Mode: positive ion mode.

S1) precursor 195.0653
69.0707 11; 81.0706 19 [C6H9+]; 93.0705 10 [C7H9+]; 95.0862 16 [C7H11+ (C3O4 lost)]; 107.0861 11 [C8H11+ (C2O4 lost)]; 121.1016 34; 135.1172 13; 163.0392 100 [C9H7O3+ (CH4O lost)]; 177.0551 13 [C10H9O3+ (H2O lost)]; 177.1642 26
C10H11O4+; most likely C10H10O4 as [M+H]+. No structure assigned. RT = 793 s

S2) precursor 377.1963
81.0706 24 [C6H9+]; 95.0497 26 [C6H7O+]; 95.0862 21 [C7H11+]; 107.0861 14 [C8H11+]; 109.0653 100 [C7H9O+]; 109.1017 13 [C8H13+]; 119.0862 13 [C9H11+]; 121.1016 19 [C9H13+]; 123.0445 21 [C7H7O2+]; 201.1280 17 [C14H17O+]
C21H29O6+; most likely C21H28O6 as [M+H]+. No structure assigned. RT = 768 s.
Structure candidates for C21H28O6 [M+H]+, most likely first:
- CC1CC2=C(CC3C(C)(CCC4(O)C(C)(C)C5OC5C(=O)C34C)O2)C(=O)O1 0.21
- something else 0.79

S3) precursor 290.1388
81.0706 7 [C6H9+]; 95.0861 9 [C7H11+]; 97.0655 6 [C6H9O+]; 101.0604 8 [C5H9O2+]; 109.1018 10 [C8H13+]; 121.1014 9 [C9H13+]; 213.0915 76 [C14H13O2+ (C2H7NO2 lost)]; 237.1480 8; 255.1020 100 [C16H15O3+ (H2O + NH3 lost)]; 255.1582 13
C16H20NO4+; most likely C16H16O4 as [M+NH4]+. No structure assigned. RT = 774 s

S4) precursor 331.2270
81.0706 40 [C6H9+]; 95.0862 43 [C7H11+]; 97.0654 100 [C6H9O+]; 109.0653 55 [C7H9O+]; 109.1018 32 [C8H13+]; 121.1016 65 [C9H13+]; 135.1171 66 [C10H15+]; 259.2061 36 [C18H27O+ (C3H4O2 lost)]; 277.2170 89 [C18H29O2+ (C3H2O lost)]; 331.2276 84 [C21H31O3+ (precursor)]
Ion formula C21H31O3+; adduct and structure open. RT = 803 s

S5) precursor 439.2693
93.0705 9 [C7H9+]; 95.0862 30 [C7H11+]; 107.0861 10 [C8H11+]; 139.0755 9 [C8H11O2+]; 199.1485 11 [C15H19+]; 201.1643 9 [C15H21+]; 321.2219 21 [C23H29O+]; 329.2484 15 [C22H33O2+]; 339.2325 100 [C23H31O2+]; 357.2431 47 [C23H33O3+ (CH6O4 lost)]
C24H39O7+; most likely C24H38O7 as [M+H]+. No structure assigned. RT = 782 s

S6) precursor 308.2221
86.0972 100 [C5H12N+]; 93.0705 31 [C7H9+]; 123.0809 25 [C8H11O+]; 132.1023 99 [C6H14NO2+]; 133.1014 20 [C10H13+]; 135.1172 39 [C10H15+]; 149.1329 24 [C11H17+]; 177.1279 34 [C12H17O+]; 262.2173 26 [C17H28NO+ (CH2O2 lost)]; 308.2221 22 [C18H30NO3+ (precursor)]
Ion formula C18H30NO3+; adduct and structure open. Likely class: Carboxylic acids and derivatives. RT = 802 s

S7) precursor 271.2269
69.0707 38 [C5H9+]; 81.0706 28 [C6H9+]; 83.0862 52 [C6H11+]; 95.0861 40 [C7H11+]; 97.0654 36 [C6H9O+]; 109.1016 34 [C8H13+]; 115.0758 100 [C6H11O2+]; 121.1015 38 [C9H13+]; 123.0808 37 [C8H11O+]; 137.0963 27 [C9H13O+]
C16H31O3+; most likely C16H30O3 as [M+H]+. No structure assigned. RT = 784 s

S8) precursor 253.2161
69.0707 77 [C5H9+]; 81.0706 72 [C6H9+]; 83.0862 73 [C6H11+]; 95.0861 100 [C7H11+]; 97.1017 79 [C7H13+]; 109.1016 76 [C8H13+]; 121.1015 66 [C9H13+]; 133.1014 44 [C10H13+]; 135.1171 58 [C10H15+]; 217.1954 63 [C16H25+ (2 H2O lost)]
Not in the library, but it fragments like FA 18:2 offset by -28.0313 = -C2H4. Likely C16H28O2, observed as [M+H]+. Suggests C2H4 fewer (chain two carbons shorter). The scaffold is a hypothesis. RT = 792 s

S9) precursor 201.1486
57.0708 6 [C4H9+]; 69.0707 6 [C5H9+]; 81.0706 26 [C6H9+]; 83.0862 7 [C6H11+]; 95.0862 30 [C7H11+]; 97.1018 18 [C7H13+]; 107.0861 8 [C8H11+ (C3H10O3 lost)]; 109.1019 6 [C8H13+ (C3H8O3 lost)]; 137.1328 100 [C10H17+ (CH2O2 + H2O lost)]; 155.1434 45 [C10H19O+ (CH2O2 lost)]
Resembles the [M+H]+ spectrum of FA 12:1;O (m/z 215.1642); the precursor differs by -CH2. Ion C11H21O3+, neutral C11H20O3. Probably one CH2 fewer (demethylated form or lower homolog); the site is not known. The formula is firmer than the structure. RT = 777 s

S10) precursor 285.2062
81.0706 59 [C6H9+]; 93.0705 50 [C7H9+]; 95.0862 82 [C7H11+]; 107.0860 71 [C8H11+]; 109.1017 81 [C8H13+]; 121.1016 100 [C9H13+]; 123.0808 48 [C8H11O+]; 133.1015 48 [C10H13+]; 135.1171 86 [C10H15+]; 249.1853 73 [C16H25O2+ (2 H2O lost)]
Ion formula C16H29O4+; adduct and structure open. RT = 787 s

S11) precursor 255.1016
193.1228 4; 213.0913 100 [C14H13O2+ (C2H2O lost)]; 237.0915 4 [C16H13O2+ (H2O lost)]; 255.1020 37 [C16H15O3+ (precursor)]
Ion formula C16H15O3+; adduct and structure open. RT = 772 s

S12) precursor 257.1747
81.0706 12 [C6H9+]; 95.0862 18 [C7H11+]; 101.0603 14 [C5H9O2+]; 109.1017 13 [C8H13+]; 119.0860 23 [C9H11+]; 121.1016 100 [C9H13+]; 133.1015 22 [C10H13+]; 175.1486 91 [C13H19+ (CH6O4 lost)]; 193.1592 21 [C13H21O+ (CH2O2 + H2O lost)]; 221.1543 12 [C14H21O2+ (2 H2O lost)]
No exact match. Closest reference: Dodecanedioic acid, O=C(O)CCCCCCCCCCC(=O)O ([M+H]+ 231.1591), shifted by +26.0157 (+C2H2). Formula C14H24O4, [M+H]+. Reads as C2H2 more (two carbons and a double bond). The formula is firmer than the structure. RT = 794 s

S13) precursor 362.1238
95.0861 34 [C7H11+]; 123.0444 46 [C7H7O2+]; 165.0549 100 [C9H9O3+]; 253.0862 58 [C16H13O3+]; 281.0815 44 [C17H13O4+ (CH7NO3 lost)]; 283.0974 32 [C17H15O4+ (CH5NO3 lost)]; 291.1959 43; 309.0764 75 [C18H13O5+ (2 H2O + NH3 lost)]; 309.2068 50; 327.0869 56 [C18H15O6+ (H2O + NH3 lost)]
Ion formula C18H20NO7+; adduct and structure open. RT = 788 s

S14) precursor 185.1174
69.0708 76 [C5H9+]; 81.0706 58 [C6H9+]; 83.0862 71 [C6H11+]; 93.0705 52 [C7H9+ (C3H8O3 lost)]; 97.0654 52 [C6H9O+ (C4H8O2 lost)]; 107.0860 85 [C8H11+ (C2H6O3 lost)]; 121.1016 100 [C9H13+ (CH2O2 + H2O lost)]; 139.1119 68 [C9H15O+ (CH2O2 lost)]; 149.1329 59; 167.1070 50
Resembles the [M+H-H2O]+ spectrum of FA 13:1;O2 (m/z 227.1642); the precursor differs by -C3H6. Ion formula C10H17O3+. The link is tentative. RT = 780 s

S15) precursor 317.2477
95.0862 24 [C7H11+]; 107.0861 27 [C8H11+]; 111.0810 79 [C7H11O+]; 147.1173 29 [C11H15+]; 159.1172 21 [C12H15+]; 161.1329 25 [C12H17+]; 271.2064 37 [C19H27O+ (C2H6O lost)]; 281.2271 91 [C21H29+ (2 H2O lost)]; 299.2377 100 [C21H31O+ (H2O lost)]; 317.2502 35 [C21H33O2+ (precursor)]
C21H33O2+; most likely C21H32O2 as [M+H]+. No structure assigned. Likely class: Steroids and steroid derivatives. RT = 802 s.
Structure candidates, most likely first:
- CC(=O)C1=CCC2C3CCC4CC(O)CCC4(C)C3CCC12C as [M+H]+ 0.23
- CC(=O)C1(O)CCC2C3CCC4CC(O)CCC4(C)C3CCC21C as [M+H-H2O]+ 0.05
- 3alpha,12alpha-Dihydroxy-5beta-pregnan-20-one, CC(=O)C1CCC2C3CCC4CC(O)CCC4(C)C3CC(O)C12C as [M+H-H2O]+ 0.03
- something else 0.69

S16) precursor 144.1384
57.0708 10 [C4H9+ (C4H9NO lost)]; 74.0609 7 [C3H8NO+ (C5H10 lost)]; 81.0706 6 [C6H9+ (C2H9NO lost)]; 84.9605 5; 85.0291 5; 88.0764 27 [C4H10NO+ (C4H8 lost)]; 98.1052 7; 102.0919 11 [C5H12NO+ (C3H6 lost)]; 121.9666 5; 144.1386 100 [C8H18NO+ (precursor)]
C8H18NO+; most likely C8H17NO as [M+H]+. No structure assigned. RT = 775 s.
Structure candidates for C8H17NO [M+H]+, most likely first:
- Octanamide, CCCCCCCC(N)=O 0.38
- something else 0.62

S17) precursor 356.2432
81.0691 7; 95.0846 5; 147.1171 5 [C11H15+]; 159.1171 13 [C12H15+]; 160.1205 7; 161.1328 8 [C12H17+]; 173.1328 5 [C13H17+]; 277.1803 8 [C17H25O3+ (C2H9NO2 lost)]; 320.2222 100 [C19H30NO3+ (2 H2O lost)]; 338.2301 30
Ion formula C19H34NO5+; adduct and structure open. RT = 787 s

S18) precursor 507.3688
81.0706 85 [C6H9+]; 93.0705 53 [C7H9+]; 95.0862 68 [C7H11+]; 99.0810 52 [C6H11O+]; 107.0860 54 [C8H11+]; 109.1017 51 [C8H13+]; 121.1016 57 [C9H13+]; 147.1171 67 [C11H15+]; 151.1122 47 [C10H15O+]; 277.2169 100 [C18H29O2+]
C30H51O6+; most likely C30H50O6 as [M+H]+. No structure assigned. RT = 775 s

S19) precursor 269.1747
81.0707 20 [C6H9+]; 95.0862 25 [C7H11+]; 107.0861 38 [C8H11+]; 109.1017 29 [C8H13+]; 113.0603 22; 121.1015 22 [C9H13+]; 123.0809 100 [C8H11O+]; 123.1172 23 [C9H15+]; 137.0965 28 [C9H13O+]; 139.0758 28
Level 3: related to the [M+H-H2O]+ ion of Dihydroartemisinin, CC1CCC2C(C)C(O)OC3OC4(C)CCC1C32OO4, with +H2 (+2.0157 Da). Ion formula C15H25O4+. The formula is firmer than the structure. RT = 794 s

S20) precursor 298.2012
57.0345 27 [C3H5O+]; 93.0705 20 [C7H9+]; 95.0862 20 [C7H11+]; 107.0861 28 [C8H11+]; 147.1172 36 [C11H15+]; 149.1328 100 [C11H17+]; 177.1643 21 [C13H21+]; 187.1486 21 [C14H19+]; 205.1592 40 [C14H21O+ (C2H7NO3 lost)]; 223.1697 28 [C14H23O2+ (C2H5NO2 lost)]
Ion formula C16H28NO4+; adduct and structure open. RT = 794 s

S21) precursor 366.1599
117.0551 6 [C5H9O3+]; 182.0500 42 [C6H8N5S+]; 194.0500 25 [C7H8N5S+]; 250.1125 100 [C11H16N5S+]; 330.2076 4
C16H24N5O3S+; most likely C16H23N5O3S as [M+H]+. No structure assigned. RT = 796 s.
Structure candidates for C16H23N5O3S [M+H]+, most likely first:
- CSc1nc(NCC=C(C)C)c2ncn(C3CC(O)C(CO)O3)c2n1 (in silico) 0.19
- something else 0.81

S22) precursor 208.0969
69.0344 14 [C4H5O+]; 106.0291 5 [C6H4NO+]; 124.0399 9 [C6H6NO2+ (C5H8O lost)]; 134.0968 6 [C9H12N+ (C2H2O3 lost)]; 149.1328 14; 150.1364 4; 162.0552 5 [C9H8NO2+ (C2H6O lost)]; 162.0915 7 [C10H12NO+ (CH2O2 lost)]; 180.1024 78 [C10H14NO2+ (CO lost)]; 208.0974 100 [C11H14NO3+ (precursor)]
C11H14NO3+; most likely C11H13NO3 as [M+H]+. No structure assigned. RT = 807 s

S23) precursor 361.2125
70.0660 27 [C4H8N+]; 86.0971 51 [C5H12N+]; 116.0710 100 [C5H10NO2+]; 218.1544 12 [C14H20NO+]
C20H29N2O4+; most likely C20H28N2O4 as [M+H]+. No structure assigned. Likely class: Carboxylic acids and derivatives. RT = 800 s

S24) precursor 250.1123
69.0708 9 [C5H9+]; 121.1016 5; 182.0499 100 [C6H8N5S+ (C5H8 lost)]; 194.0500 16 [C7H8N5S+ (C4H8 lost)]; 222.0918 7; 250.1124 65 [C11H16N5S+ (precursor)]
C11H16N5S+; most likely C11H15N5S as [M+H]+. No structure assigned. RT = 783 s.
Structure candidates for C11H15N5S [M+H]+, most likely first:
- N-(3-methylbut-2-enyl)-2-methylsulfanyl-7H-purin-6-amine, CSc1nc(NCC=C(C)C)c2[nH]cnc2n1 0.60
- something else 0.40

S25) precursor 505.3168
95.0862 88 [C7H11+]; 107.0860 74 [C8H11+]; 121.1016 75 [C9H13+]; 133.1015 71 [C10H13+]; 147.1172 65 [C11H15+]; 159.1172 85 [C12H15+]; 161.1327 79 [C12H17+]; 173.1327 95 [C13H17+]; 175.1486 100 [C13H19+]; 187.1486 69 [C14H19+]
C29H45O7+; most likely C29H44O7 as [M+H]+. No structure assigned. RT = 795 s

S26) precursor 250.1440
57.0709 11 [C4H9+]; 72.0816 68 [C4H10N+]; 85.0655 13 [C5H9O+]; 105.0704 35 [C8H9+]; 118.0867 56 [C5H12NO2+]; 120.0812 100 [C8H10N+]; 166.0866 94 [C9H12NO2+ (C5H8O lost)]; 204.1383 14 [C13H18NO+ (CH2O2 lost)]; 232.1328 7; 250.1437 5 [C14H20NO3+ (precursor)]
Ion formula C14H20NO3+; adduct and structure open. RT = 770 s

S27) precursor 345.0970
223.0756 66 [C15H11O2+]; 225.0914 53 [C15H13O2+]; 235.0756 45 [C16H11O2+]; 239.0706 44 [C15H11O3+]; 253.0863 100 [C16H13O3+ (C2H4O4 lost)]; 263.0708 74 [C17H11O3+ (CH6O4 lost)]; 267.0657 53 [C16H11O4+ (C2H6O3 lost)]; 281.0814 64 [C17H13O4+ (CH2O2 + H2O lost)]; 291.0658 40 [C18H11O4+ (3 H2O lost)]; 309.0764 58 [C18H13O5+ (2 H2O lost)]
C18H17O7+; most likely C18H16O7 as [M+H]+. No structure assigned. RT = 803 s

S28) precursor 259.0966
121.0652 42 [C8H9O+]; 137.0601 10 [C8H9O2+]; 149.0600 100 [C9H9O2+]; 165.0550 21 [C9H9O3+ (C6H6O lost)]; 213.0916 7 [C14H13O2+ (CH2O2 lost)]
Best structure, with high confidence: O-Desmethylangolensin, CC(C(=O)c1ccc(O)cc1O)c1ccc(O)cc1 (C15H14O4, [M+H]+). Likely class: Stilbenes. RT = 803 s.
Structure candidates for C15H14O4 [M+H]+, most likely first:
- O-Desmethylangolensin, CC(C(=O)c1ccc(O)cc1O)c1ccc(O)cc1 0.97
- something else 0.03

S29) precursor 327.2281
70.0659 21 [C4H8N+]; 86.0971 62 [C5H12N+]; 95.0861 5 [C7H11+]; 107.0861 4 [C8H11+]; 116.0710 100 [C5H10NO2+]; 121.1017 5 [C9H13+]; 123.0808 6 [C8H11O+]; 165.0551 5 [C9H9O3+]; 184.1701 15 [C11H22NO+]; 253.0865 4
C17H31N2O4+; most likely C17H30N2O4 as [M+H]+. No structure assigned. RT = 786 s

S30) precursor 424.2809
70.0659 47 [C4H8N+]; 86.0971 10 [C5H12N+]; 116.0710 19 [C5H10NO2+]; 213.1238 100 [C10H17N2O3+]; 353.2471 4
C22H38N3O5+; most likely C22H37N3O5 as [M+H]+. No structure assigned. Likely class: Polypeptides. RT = 775 s

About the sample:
Sample origin: Mus musculus
Instrument: Q-Exactive
Study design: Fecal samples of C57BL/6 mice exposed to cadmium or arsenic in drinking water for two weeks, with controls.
Strain: C57BL/6
Material: feces
Method: nanoLC Q-Exactive positive DDA
Medium: drinking water
Time: 2 weeks exposure
Study: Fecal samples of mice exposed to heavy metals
